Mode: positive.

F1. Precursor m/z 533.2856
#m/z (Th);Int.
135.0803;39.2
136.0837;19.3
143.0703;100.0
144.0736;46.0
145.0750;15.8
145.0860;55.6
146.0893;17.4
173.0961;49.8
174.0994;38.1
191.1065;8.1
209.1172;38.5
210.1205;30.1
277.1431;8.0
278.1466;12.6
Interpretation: No annotation. Eluted at 5.1 min.

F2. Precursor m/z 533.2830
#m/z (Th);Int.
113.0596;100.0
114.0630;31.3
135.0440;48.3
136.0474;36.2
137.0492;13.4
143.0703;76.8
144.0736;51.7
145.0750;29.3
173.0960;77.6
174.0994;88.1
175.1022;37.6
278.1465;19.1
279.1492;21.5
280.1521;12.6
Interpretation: Not annotated. Eluted at 5.3 min.

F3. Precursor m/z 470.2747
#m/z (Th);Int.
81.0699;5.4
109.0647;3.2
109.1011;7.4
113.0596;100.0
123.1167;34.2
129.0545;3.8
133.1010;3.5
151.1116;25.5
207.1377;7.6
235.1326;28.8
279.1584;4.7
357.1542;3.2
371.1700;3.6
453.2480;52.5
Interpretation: Likely formula C24H36O8 ([M+NH4]+, ion C24H40NO8+). Eluted at 5.5 min.
Fragment ions: 453.2480 C24H37O8+ loss of NH3 | 279.1584 C16H23O4+ loss of C8H17NO4 | 235.1326 C14H19O3+ | 207.1377 C13H19O2+ | 151.1116 C10H15O+ | 123.1167 C9H15+ | 113.0596 C6H9O2+ | 109.1011 C8H13+ | 81.0699 C6H9+

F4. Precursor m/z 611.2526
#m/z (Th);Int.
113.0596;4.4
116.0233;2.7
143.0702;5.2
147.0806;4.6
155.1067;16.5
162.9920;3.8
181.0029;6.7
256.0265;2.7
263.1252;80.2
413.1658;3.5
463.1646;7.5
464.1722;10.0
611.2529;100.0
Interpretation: No annotation. Eluted at 5.9 min.

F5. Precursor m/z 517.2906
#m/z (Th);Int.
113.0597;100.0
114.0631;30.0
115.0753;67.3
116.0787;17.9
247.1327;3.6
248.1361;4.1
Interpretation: Unknown. Eluted at 6.1 min.

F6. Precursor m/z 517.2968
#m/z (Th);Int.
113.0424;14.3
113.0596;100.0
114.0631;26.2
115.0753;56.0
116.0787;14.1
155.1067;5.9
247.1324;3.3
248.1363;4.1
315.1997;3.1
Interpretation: No annotation. Eluted at 6.1 min.

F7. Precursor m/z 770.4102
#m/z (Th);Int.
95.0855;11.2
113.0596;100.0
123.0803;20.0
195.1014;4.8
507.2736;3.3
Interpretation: No annotation. Eluted at 6.5 min.

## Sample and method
Source: Homo sapiens
Mass spectrometer: Q Exactive
Preparation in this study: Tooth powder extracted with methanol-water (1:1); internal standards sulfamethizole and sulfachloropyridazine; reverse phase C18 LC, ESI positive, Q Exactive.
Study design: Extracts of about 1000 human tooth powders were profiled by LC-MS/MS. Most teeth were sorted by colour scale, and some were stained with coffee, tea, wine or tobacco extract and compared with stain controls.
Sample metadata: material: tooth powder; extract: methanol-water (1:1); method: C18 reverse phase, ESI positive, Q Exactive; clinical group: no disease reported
Project: phase2 1000 teeth
